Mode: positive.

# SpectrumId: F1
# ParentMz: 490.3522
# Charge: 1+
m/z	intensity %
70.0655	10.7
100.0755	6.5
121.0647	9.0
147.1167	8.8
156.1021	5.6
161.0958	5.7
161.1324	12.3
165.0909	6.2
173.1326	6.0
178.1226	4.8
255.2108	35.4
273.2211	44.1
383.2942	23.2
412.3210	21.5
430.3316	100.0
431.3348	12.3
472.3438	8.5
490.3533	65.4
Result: The ion is C29H48NO5+. Class: Steroids and steroid derivatives. Retention 4.7 min.
Peaks: 490.3533 C29H48NO5+ (precursor); 472.3438 C29H46NO4+ (loss of H2O); 430.3316 C27H44NO3+ (loss of C2H4O2); 412.3210 C27H42NO2+ (loss of C2H6O3); 383.2942 C26H39O2+ (loss of C3H9NO3); 273.2211 C19H29O+; 255.2108 C19H27+; 178.1226 C11H16NO+; 173.1326 C13H17+; 165.0909 C10H13O2+; 161.1324 C12H17+; 161.0958 C11H13O+; 156.1021 C8H14NO2+; 147.1167 C11H15+; 121.0647 C8H9O+; 100.0755 C5H10NO+; 70.0655 C4H8N+

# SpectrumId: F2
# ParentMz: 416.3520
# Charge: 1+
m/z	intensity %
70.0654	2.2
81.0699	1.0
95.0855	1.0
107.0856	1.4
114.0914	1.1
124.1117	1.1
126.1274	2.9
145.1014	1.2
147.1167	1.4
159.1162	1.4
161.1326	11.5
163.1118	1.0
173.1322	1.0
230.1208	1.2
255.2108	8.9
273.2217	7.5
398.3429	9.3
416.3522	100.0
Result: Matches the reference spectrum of Tomatidine. Formula C27H45NO2, ion [M+H]+, structure CC1CCC2(NC1)OC1CC3C4CCC5CC(O)CCC5(C)C4CCC3(C)C1C2C. Class: Lipids and lipid-like molecules / Steroids and steroid derivatives. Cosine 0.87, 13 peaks. Retention 4.7 min.
Peaks: 416.3522 C27H46NO2+ (precursor); 398.3429 C27H44NO+ (loss of H2O); 273.2217 C19H29O+ (loss of C8H17NO); 255.2108 C19H27+ (loss of C8H19NO2); 161.1326 C12H17+; 159.1162 C12H15+; 147.1167 C11H15+; 145.1014 C11H13+; 126.1274 C8H16N+; 124.1117 C8H14N+; 114.0914 C6H12NO+; 107.0856 C8H11+; 70.0654 C4H8N+

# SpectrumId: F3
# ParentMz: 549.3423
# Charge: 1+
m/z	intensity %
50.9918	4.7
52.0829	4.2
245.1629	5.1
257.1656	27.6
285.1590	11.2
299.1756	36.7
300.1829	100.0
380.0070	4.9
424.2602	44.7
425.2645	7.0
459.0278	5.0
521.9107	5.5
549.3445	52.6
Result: Unassigned. Retention 4.8 min.

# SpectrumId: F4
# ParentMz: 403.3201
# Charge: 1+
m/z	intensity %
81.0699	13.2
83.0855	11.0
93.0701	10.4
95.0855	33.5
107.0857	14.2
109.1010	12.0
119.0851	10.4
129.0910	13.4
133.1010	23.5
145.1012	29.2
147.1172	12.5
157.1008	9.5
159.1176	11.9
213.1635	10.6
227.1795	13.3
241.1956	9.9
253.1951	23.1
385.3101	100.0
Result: The ion is C26H43O3+. Class: Steroids and steroid derivatives. Retention 4.8 min.
Peaks: 385.3101 C26H41O2+ (loss of H2O); 241.1956 C18H25+ (loss of C8H18O3); 227.1795 C17H23+ (loss of C9H20O3); 213.1635 C16H21+ (loss of C10H22O3); 159.1176 C12H15+; 157.1008 C12H13+; 147.1172 C11H15+; 145.1012 C11H13+; 133.1010 C10H13+; 129.0910 C7H13O2+; 119.0851 C9H11+; 109.1010 C8H13+; 107.0857 C8H11+; 95.0855 C7H11+; 93.0701 C7H9+; 83.0855 C6H11+; 81.0699 C6H9+

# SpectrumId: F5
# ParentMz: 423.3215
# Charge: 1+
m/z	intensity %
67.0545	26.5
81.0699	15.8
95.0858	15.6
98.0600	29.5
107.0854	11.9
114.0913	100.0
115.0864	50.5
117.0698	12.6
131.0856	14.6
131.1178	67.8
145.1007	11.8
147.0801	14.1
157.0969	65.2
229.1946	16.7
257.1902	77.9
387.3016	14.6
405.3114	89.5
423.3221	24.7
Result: Ion C24H43N2O4+, likely [M+H]+ of C24H42N2O4; structure open. Retention 4.8 min.
Peaks: 423.3221 C24H43N2O4+ (precursor); 405.3114 C24H41N2O3+ (loss of H2O); 387.3016 C24H39N2O2+ (loss of 2 H2O); 229.1946 C17H25+ (loss of C7H18N2O4); 157.0969 C7H13N2O2+; 147.0801 C10H11O+; 145.1007 C11H13+; 131.1178 C6H15N2O+; 131.0856 C10H11+; 117.0698 C9H9+; 115.0864 C5H11N2O+; 114.0913 C6H12NO+; 107.0854 C8H11+; 98.0600 C5H8NO+; 95.0858 C7H11+; 81.0699 C6H9+; 67.0545 C5H7+

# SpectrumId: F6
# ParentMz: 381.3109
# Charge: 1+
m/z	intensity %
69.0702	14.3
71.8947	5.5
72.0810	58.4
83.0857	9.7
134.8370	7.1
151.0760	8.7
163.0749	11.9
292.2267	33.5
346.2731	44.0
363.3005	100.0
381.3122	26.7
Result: Ion C22H41N2O3+, likely [M+H]+ of C22H40N2O3; structure open. Retention 4.8 min.
Peaks: 381.3122 C22H41N2O3+ (precursor); 363.3005 C22H39N2O2+ (loss of H2O); 346.2731 C22H36NO2+ (loss of H2O + NH3); 292.2267 C18H30NO2+ (loss of C4H11NO); 163.0749 C10H11O2+; 151.0760 C9H11O2+; 83.0857 C6H11+; 72.0810 C4H10N+; 69.0702 C5H9+

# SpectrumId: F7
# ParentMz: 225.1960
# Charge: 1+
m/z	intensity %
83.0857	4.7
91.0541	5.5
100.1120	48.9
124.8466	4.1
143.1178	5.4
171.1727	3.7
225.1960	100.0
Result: C13H24N2O, seen as [M+H]+; assigned to Dicyclohexylurea, O=C(NC1CCCCC1)NC1CCCCC1. Class: Organic carbonic acids and derivatives. Retention 4.8 min.
Peaks: 225.1960 C13H25N2O+ (precursor); 143.1178 C7H15N2O+ (loss of C6H10); 100.1120 C6H14N+ (loss of C7H11NO); 91.0541 C7H7+ (loss of C6H18N2O); 83.0857 C6H11+ (loss of C7H14N2O)
Structure candidates for C13H24N2O [M+H]+, most likely first: Dicyclohexylurea, O=C(NC1CCCCC1)NC1CCCCC1 0.96; other 0.04

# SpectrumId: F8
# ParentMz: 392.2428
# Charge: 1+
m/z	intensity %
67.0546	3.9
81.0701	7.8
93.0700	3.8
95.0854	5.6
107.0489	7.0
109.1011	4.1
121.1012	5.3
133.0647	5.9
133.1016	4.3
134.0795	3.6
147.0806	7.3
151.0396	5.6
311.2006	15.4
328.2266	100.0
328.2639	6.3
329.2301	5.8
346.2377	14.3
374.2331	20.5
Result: Ion C22H34NO5+, likely [M+H]+ of C22H33NO5; structure open. Retention 4.8 min.
Peaks: 374.2331 C22H32NO4+ (loss of H2O); 346.2377 C21H32NO3+ (loss of CH2O2); 328.2266 C21H30NO2+ (loss of CH2O2 + H2O); 311.2006 C21H27O2+ (loss of CH7NO3); 151.0396 C8H7O3+; 147.0806 C10H11O+; 133.1016 C10H13+; 133.0647 C9H9O+; 121.1012 C9H13+; 109.1011 C8H13+; 107.0489 C7H7O+; 95.0854 C7H11+; 81.0701 C6H9+

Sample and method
Source: Homo sapiens
Instrument: Q Exactive
Extract: ethanol-water (9:1)
Method: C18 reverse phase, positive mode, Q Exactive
Treatment: sleep restriction/sleep loss
Time: visit 2
Material: stool
Dataset: ONR Primary - Stool
Repository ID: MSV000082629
